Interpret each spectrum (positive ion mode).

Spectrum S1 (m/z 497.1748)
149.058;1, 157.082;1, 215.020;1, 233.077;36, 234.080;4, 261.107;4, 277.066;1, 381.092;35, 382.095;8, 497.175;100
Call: Likely formula C25H30O9 ([M+Na]+, ion C25H30NaO9+). Observed at 341 s.
Peaks:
  497.175: precursor
  381.092: C19H18NaO7+ (C6H12O2 lost)
  233.077: C11H14NaO4+

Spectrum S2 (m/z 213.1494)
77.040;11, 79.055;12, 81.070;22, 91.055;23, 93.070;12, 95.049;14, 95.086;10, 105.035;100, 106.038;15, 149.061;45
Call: Composition C12H21O3+; not identified further. Observed at 281 s.
Peaks:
  105.035: C7H5O+ (C5H16O2 lost)
  95.086: C7H11+ (C5H10O3 lost)
  95.049: C6H7O+ (C6H14O2 lost)
  93.070: C7H9+ (C5H12O3 lost)
  91.055: C7H7+ (C5H14O3 lost)
  81.070: C6H9+ (C6H12O3 lost)
  79.055: C6H7+ (C6H14O3 lost)
  77.040: C6H5+ (C6H16O3 lost)

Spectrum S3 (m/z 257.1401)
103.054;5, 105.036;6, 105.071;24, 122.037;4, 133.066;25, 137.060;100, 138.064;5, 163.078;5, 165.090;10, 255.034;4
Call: Likely formula C13H20O5 ([M+H]+, ion C13H21O5+). Observed at 155 s.
Possible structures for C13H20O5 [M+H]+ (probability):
  2-[4-(3-Hydroxypropyl)-2-methoxyphenoxy]-1,3-propanediol, COc1cc(CCCO)ccc1OC(CO)CO: 22%
  not listed: 78%
Peaks:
  165.090: C10H13O2+ (C3H8O3 lost)
  163.078: C10H11O2+ (C3H10O3 lost)
  137.060: C8H9O2+ (C5H12O3 lost)
  133.066: C9H9O+ (C4H12O4 lost)
  105.071: C8H9+ (C5H12O5 lost)
  105.036: C7H5O+ (C6H16O4 lost)
  103.054: C8H7+ (C5H14O5 lost)

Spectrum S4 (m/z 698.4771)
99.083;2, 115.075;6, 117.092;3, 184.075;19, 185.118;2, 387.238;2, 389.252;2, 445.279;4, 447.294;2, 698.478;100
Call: Fragments are those of a phosphatidylcholine. Mass fits PC 30:4, C38H68NO8P, as [M+H]+. Observed at 549 s.
Peaks:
  698.478: precursor
  185.118: C10H17O3+
  117.092: C6H13O2+
  115.075: C6H11O2+

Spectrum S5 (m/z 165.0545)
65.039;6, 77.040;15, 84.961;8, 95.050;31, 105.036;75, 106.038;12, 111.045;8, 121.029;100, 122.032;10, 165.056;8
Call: Composition C9H9O3+; not identified further. Observed at 310 s.
Peaks:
  165.056: precursor
  121.029: C7H5O2+ (C2H4O lost)
  111.045: C6H7O2+ (C3H2O lost)
  95.050: C6H7O+ (C3H2O2 lost)
  77.040: C6H5+ (C3H4O3 lost)
  65.039: C5H5+ (C4H4O3 lost)

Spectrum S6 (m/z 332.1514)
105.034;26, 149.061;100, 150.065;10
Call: Best structure, with high confidence: Diethylene glycol dibenzoate, O=C(OCCOCCOC(=O)c1ccccc1)c1ccccc1 (C18H18O5, [M+NH4]+). Observed at 252 s.
Possible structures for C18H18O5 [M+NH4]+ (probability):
  Diethylene glycol dibenzoate, O=C(OCCOCCOC(=O)c1ccccc1)c1ccccc1: 97%
  not listed: 3%
Peaks:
  149.061: C9H9O2+ (*CCOC(=O)c1ccccc1)
  105.034: C7H5O+ benzoyl

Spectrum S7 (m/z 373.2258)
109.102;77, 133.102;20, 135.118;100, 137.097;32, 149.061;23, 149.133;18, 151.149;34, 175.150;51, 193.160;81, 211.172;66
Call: C19H32O7, [M+H]+, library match (level 2). SMILES CC1=C(CCC(C)OC2OC(CO)C(O)C(O)C2O)C(C)(C)CC(=O)C1 Isomers are not excluded. Observed at 214 s.
Peaks:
  211.172: C13H23O2+ (C6H10O5 lost)
  193.160: C13H21O+ (C6H12O6 lost)
  175.150: C13H19+ (C6H14O7 lost)
  151.149: C11H19+
  149.133: C11H17+
  137.097: C9H13O+
  135.118: C10H15+
  133.102: C10H13+
  109.102: C8H13+

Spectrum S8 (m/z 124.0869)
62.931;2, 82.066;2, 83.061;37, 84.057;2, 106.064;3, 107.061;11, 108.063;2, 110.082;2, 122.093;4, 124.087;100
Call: Composition C6H10N3+; not identified further. Observed at 730 s.
Peaks:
  124.087: precursor
  107.061: C6H7N2+ (NH3 lost)
  84.057: C3H6N3+ (C3H4 lost)
  83.061: C4H7N2+ (C2H3N lost)
  82.066: C5H8N+ (CH2N2 lost)

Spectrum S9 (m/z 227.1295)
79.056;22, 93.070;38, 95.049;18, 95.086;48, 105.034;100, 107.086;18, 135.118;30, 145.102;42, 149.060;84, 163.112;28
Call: Likely formula C12H18O4 ([M+H]+, ion C12H19O4+). Observed at 248 s.
Peaks:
  163.112: C11H15O+ (CH2O2 + H2O lost)
  149.060: C9H9O2+ (C3H10O2 lost)
  145.102: C11H13+ (CH6O4 lost)
  135.118: C10H15+ (C2H4O4 lost)
  107.086: C8H11+ (C4H8O4 lost)
  105.034: C7H5O+ (C5H14O3 lost)
  95.086: C7H11+ (C5H8O4 lost)
  95.049: C6H7O+ (C6H12O3 lost)
  93.070: C7H9+ (C5H10O4 lost)
  79.056: C6H7+ (C6H12O4 lost)

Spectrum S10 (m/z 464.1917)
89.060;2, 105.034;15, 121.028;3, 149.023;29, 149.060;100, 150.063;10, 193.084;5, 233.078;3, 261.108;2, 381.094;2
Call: Likely formula C23H26O9 ([M+NH4]+, ion C23H30NO9+). Observed at 309 s.
Possible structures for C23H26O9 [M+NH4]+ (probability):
  O=C(OCCOCCOC(=O)c1ccccc1C(=O)OCCOCCO)c1ccccc1 (in silico): 23%
  not listed: 77%
Peaks:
  193.084: C11H13O3+
  149.060: C9H9O2+
  149.023: C8H5O3+
  105.034: C7H5O+

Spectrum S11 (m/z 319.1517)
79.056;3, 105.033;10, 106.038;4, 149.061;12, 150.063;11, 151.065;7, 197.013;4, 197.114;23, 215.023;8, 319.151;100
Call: Likely formula C16H24O5 ([M+Na]+, ion C16H24NaO5+). Observed at 305 s.
Possible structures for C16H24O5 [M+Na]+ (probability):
  2-[2-(2-propoxyethoxy)ethoxy]ethyl benzoate, CCCOCCOCCOCCOC(=O)c1ccccc1 (in silico): 13%
  2-[2-(2-hydroxypropoxy)propoxy]propyl benzoate, CC(O)COC(C)COC(C)COC(=O)c1ccccc1: 8%
  CC(CO)OCC(C)OCC(C)OC(=O)c1ccccc1: 6%
  2-[2-(2-propan-2-yloxyethoxy)ethoxy]ethyl benzoate, CC(C)OCCOCCOCCOC(=O)c1ccccc1: 5%
  not listed: 68%
Peaks:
  319.151: precursor
  197.114: C9H18NaO3+ (C7H6O2 lost)
  149.061: C9H9O2+ (C7H15NaO3 lost)
  79.056: C6H7+

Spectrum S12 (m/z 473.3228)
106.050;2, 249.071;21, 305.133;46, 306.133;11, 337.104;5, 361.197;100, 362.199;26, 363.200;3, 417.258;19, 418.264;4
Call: Likely formula C29H45O3P ([M+H]+, ion C29H46O3P+). Observed at 559 s.
Possible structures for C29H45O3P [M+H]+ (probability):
  CC(C)(C)c1ccc(OP(C)(=O)Oc2ccc(C(C)(C)C)cc2C(C)(C)C)c(C(C)(C)C)c1: 25%
  bis(2,4-ditert-butylphenyl) methyl phosphite, COP(Oc1ccc(C(C)(C)C)cc1C(C)(C)C)Oc1ccc(C(C)(C)C)cc1C(C)(C)C: 14%
  Cc1cc(C(C)(C)C)c(OP(O)Oc2ccc(C(C)(C)C)cc2C(C)(C)C)c(C(C)(C)C)c1: 11%
  not listed: 50%
Peaks:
  417.258: C25H38O3P+ (C4H8 lost)
  361.197: C21H30O3P+ (C8H16 lost)
  305.133: C17H22O3P+ (C12H24 lost)

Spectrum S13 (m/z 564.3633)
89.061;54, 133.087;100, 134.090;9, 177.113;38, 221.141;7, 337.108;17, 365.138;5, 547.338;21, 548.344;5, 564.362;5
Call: Best structure, with high confidence: dodecaethylene glycol, OCCOCCOCCOCCOCCOCCOCCOCCOCCOCCOCCOCCO (C24H50O13, [M+NH4]+). Class: Organooxygen compounds. Observed at 198 s.
Possible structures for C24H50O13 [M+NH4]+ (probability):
  dodecaethylene glycol, OCCOCCOCCOCCOCCOCCOCCOCCOCCOCCOCCOCCO: 95%
  not listed: 5%
Peaks:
  564.362: precursor
  547.338: C24H51O13+ (NH3 lost)
  221.141: C10H21O5+ (*CCOCCOCCOCCOCCO)
  177.113: C8H17O4+ (*CCOCCOCCOCCO)
  133.087: C6H13O3+ (*CCOCCOCCO)
  89.061: C4H9O2+ (*CCOCCO)

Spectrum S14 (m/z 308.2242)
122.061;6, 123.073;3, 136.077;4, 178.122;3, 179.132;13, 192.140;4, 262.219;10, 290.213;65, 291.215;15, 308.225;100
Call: Likely formula C18H29NO3 ([M+H]+, ion C18H30NO3+). Observed at 255 s.
Peaks:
  308.225: precursor
  290.213: C18H28NO2+ (H2O lost)
  262.219: C17H28NO+ (CH2O2 lost)
  192.140: C12H18NO+ (C6H12O2 lost)
  178.122: C11H16NO+ (C7H14O2 lost)
  136.077: C8H10NO+ (C10H20O2 lost)
  122.061: C7H8NO+ (C11H22O2 lost)

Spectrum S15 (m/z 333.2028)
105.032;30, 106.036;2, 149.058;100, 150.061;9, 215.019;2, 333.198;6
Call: Composition C18H30NaO4+; not identified further. This ion alone may not settle the call. Observed at 356 s.

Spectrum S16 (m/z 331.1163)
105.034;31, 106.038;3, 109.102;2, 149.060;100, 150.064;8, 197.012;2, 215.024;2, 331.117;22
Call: Likely formula C18H18O6 ([M+H]+, ion C18H19O6+). Observed at 287 s.
Possible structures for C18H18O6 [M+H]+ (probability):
  O=C(OCCOOCCOC(=O)c1ccccc1)c1ccccc1 (in silico): 11%
  O=C(OCCOCCOC(=O)c1ccccc1O)c1ccccc1 (in silico): 4%
  not listed: 85%
Peaks:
  331.117: precursor
  149.060: C9H9O2+ (C9H10O4 lost)
  105.034: C7H5O+

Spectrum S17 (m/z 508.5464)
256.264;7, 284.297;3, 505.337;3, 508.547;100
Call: Likely formula C34H69NO ([M+H]+, ion C34H70NO+). Observed at 708 s.
Possible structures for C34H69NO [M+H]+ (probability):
  N-octadecylhexadecanamide, CCCCCCCCCCCCCCCCCCNC(=O)CCCCCCCCCCCCCCC: 46%
  not listed: 54%
Peaks:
  508.547: precursor
  284.297: C18H38NO+
  256.264: C16H34NO+

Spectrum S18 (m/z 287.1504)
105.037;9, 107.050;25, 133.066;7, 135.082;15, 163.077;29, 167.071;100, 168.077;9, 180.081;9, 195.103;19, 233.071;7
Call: Likely formula C14H22O6 ([M+H]+, ion C14H23O6+). Observed at 169 s.
Possible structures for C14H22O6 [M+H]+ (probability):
  COc1cc(CCCO)cc(OC)c1OC(CO)CO: 28%
  not listed: 72%
Peaks:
  195.103: C11H15O3+ (C3H8O3 lost)
  167.071: C9H11O3+ (C5H12O3 lost)
  135.082: C9H11O+ (C5H12O5 lost)
  133.066: C9H9O+ (C5H14O5 lost)
  107.050: C7H7O+ (C7H16O5 lost)

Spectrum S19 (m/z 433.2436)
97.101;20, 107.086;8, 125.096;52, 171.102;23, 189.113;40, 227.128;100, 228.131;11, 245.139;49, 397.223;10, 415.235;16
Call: Best ion formula, uncertain: C21H37O9+. Observed at 293 s.
Peaks:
  415.235: C21H35O8+ (H2O lost)
  397.223: C21H33O7+ (2 H2O lost)
  245.139: C12H21O5+ (C9H16O4 lost)
  227.128: C12H19O4+
  189.113: C9H17O4+
  171.102: C9H15O3+
  125.096: C8H13O+
  107.086: C8H11+
  97.101: C7H13+

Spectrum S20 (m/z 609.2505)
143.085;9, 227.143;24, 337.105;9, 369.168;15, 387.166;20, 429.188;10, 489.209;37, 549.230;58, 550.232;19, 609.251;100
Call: Likely formula C28H42O13 ([M+Na]+, ion C28H42NaO13+). Observed at 317 s.
Peaks:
  609.251: precursor
  549.230: C26H38NaO11+ (C2H4O2 lost)
  429.188: C22H30NaO7+ (C6H12O6 lost)
  369.168: C20H26NaO5+

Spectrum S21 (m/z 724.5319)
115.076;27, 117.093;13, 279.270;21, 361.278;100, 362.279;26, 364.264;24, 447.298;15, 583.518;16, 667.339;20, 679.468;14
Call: Composition C41H75NO7P+; not identified further. Observed at 561 s.
Peaks:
  679.468: C39H68O7P+ (C2H7N lost)
  279.270: C19H35O+
  117.093: C6H13O2+
  115.076: C6H11O2+

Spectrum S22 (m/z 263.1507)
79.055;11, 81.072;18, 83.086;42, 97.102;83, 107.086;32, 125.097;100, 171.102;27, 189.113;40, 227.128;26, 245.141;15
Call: C12H22O6, [M+H]+: MG 9:1;O2 or an isomer (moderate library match). Observed at 206 s.
Peaks:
  245.141: C12H21O5+ (H2O lost)
  227.128: C12H19O4+ (2 H2O lost)
  189.113: C9H17O4+ (C3H6O2 lost)
  171.102: C9H15O3+ (C3H8O3 lost)
  125.097: C8H13O+ (C4H10O5 lost)
  107.086: C8H11+ (C4H12O6 lost)
  97.102: C7H13+ (C5H10O6 lost)
  83.086: C6H11+ (C6H12O6 lost)
  81.072: C6H9+ (C6H14O6 lost)
  79.055: C6H7+ (C6H16O6 lost)

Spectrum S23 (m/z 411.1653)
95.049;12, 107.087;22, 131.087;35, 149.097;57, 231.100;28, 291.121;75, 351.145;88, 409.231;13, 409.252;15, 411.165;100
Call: Likely formula C18H28O9 ([M+Na]+, ion C18H28NaO9+). Observed at 265 s.
Peaks:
  411.165: precursor
  231.100: C12H16NaO3+ (C6H12O6 lost)
  149.097: C10H13O+
  131.087: C10H11+
  107.087: C8H11+

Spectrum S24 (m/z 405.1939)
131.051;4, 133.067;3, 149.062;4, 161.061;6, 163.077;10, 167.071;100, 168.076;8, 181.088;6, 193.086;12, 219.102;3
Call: Composition C22H29O7+; not identified further. Observed at 208 s.
Peaks:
  193.086: C11H13O3+
  181.088: C10H13O3+
  167.071: C9H11O3+
  163.077: C10H11O2+
  161.061: C10H9O2+

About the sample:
Source: Homo sapiens
MS platform: maXis
Preparation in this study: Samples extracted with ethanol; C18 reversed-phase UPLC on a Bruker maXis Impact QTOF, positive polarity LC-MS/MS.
Method: C18 RP-UPLC maXis Impact positive mode
Clinical group: healthy late preterm infant
Material: oral cavity swab
